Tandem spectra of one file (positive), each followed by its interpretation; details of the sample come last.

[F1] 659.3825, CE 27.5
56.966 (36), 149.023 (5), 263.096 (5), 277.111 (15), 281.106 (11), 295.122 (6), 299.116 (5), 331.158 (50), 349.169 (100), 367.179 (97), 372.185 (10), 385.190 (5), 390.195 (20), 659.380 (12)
No confident match or formula.

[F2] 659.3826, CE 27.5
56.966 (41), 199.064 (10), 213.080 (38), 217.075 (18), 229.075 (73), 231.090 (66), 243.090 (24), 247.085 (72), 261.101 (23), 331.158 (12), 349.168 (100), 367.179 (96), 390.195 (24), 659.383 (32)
No confident match or formula.

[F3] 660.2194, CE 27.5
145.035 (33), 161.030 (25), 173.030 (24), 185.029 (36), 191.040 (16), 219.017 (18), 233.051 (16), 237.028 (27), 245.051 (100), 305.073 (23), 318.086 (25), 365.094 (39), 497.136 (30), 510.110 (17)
No confident match or formula.

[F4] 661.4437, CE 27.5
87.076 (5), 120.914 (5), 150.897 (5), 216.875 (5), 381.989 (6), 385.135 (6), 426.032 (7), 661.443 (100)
No annotation.

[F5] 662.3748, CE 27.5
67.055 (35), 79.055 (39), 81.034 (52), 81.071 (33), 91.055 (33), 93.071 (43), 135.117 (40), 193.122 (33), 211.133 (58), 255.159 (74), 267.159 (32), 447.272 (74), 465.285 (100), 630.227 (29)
Ion C32H56NO13+, likely [M+NH4]+ of C32H52O13; structure open.
Peak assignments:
- m/z 67.055 C5H7+
- m/z 79.055 C6H7+
- m/z 81.034 C5H5O+
- m/z 81.071 C6H9+
- m/z 91.055 C7H7+
- m/z 93.071 C7H9+
- m/z 135.117 C10H15+
- m/z 193.122 C12H17O2+
- m/z 211.133 C12H19O3+
- m/z 255.159 C14H23O4+
- m/z 267.159 C15H23O4+
- m/z 465.285 C26H41O7+

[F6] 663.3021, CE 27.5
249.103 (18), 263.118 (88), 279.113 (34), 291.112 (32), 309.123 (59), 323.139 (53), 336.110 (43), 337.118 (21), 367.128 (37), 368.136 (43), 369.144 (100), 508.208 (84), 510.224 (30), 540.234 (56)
No confident match or formula.

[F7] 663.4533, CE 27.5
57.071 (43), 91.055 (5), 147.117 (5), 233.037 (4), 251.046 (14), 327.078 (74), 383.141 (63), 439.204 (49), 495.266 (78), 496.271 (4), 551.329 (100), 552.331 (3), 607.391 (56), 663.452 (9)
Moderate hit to Tris(2,4-di-tert-butylphenyl)phosphate, CC(C)(C)c1ccc(OP(=O)(Oc2ccc(C(C)(C)C)cc2C(C)(C)C)Oc2ccc(C(C)(C)C)cc2C(C)(C)C)c(C(C)(C)C)c1; C42H63O4P as [M+H]+. The formula is firmer than the structure. (Organic acids and derivatives / Organic phosphoric acids and derivatives).
Peak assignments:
- m/z 327.078 C18H16O4P+
- m/z 383.141 C22H24O4P+
- m/z 439.204 C26H32O4P+
- m/z 495.266 C30H40O4P+
- m/z 551.329 C34H48O4P+
- m/z 607.391 C38H56O4P+ (C4H8 lost)
- m/z 663.452 C42H64O4P+ precursor

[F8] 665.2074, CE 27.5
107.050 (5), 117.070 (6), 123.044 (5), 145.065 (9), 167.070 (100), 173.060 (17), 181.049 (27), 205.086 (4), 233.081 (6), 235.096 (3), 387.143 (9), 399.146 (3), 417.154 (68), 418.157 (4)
The ion is C31H37O16+. Class: Lignan glycosides.
Peak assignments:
- m/z 107.050 C7H7O+
- m/z 117.070 C9H9+
- m/z 123.044 C7H7O2+
- m/z 145.065 C10H9O+
- m/z 167.070 C9H11O3+
- m/z 173.060 C11H9O2+
- m/z 181.049 C9H9O4+
- m/z 233.081 C13H13O4+
- m/z 417.154 C22H25O8+

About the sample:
Source given for the study: Indigofera bungeana
Instrument: Q Exactive
Dataset: Reference metabolome of Indigofera bungeana, several tissues, redundant spectra removed
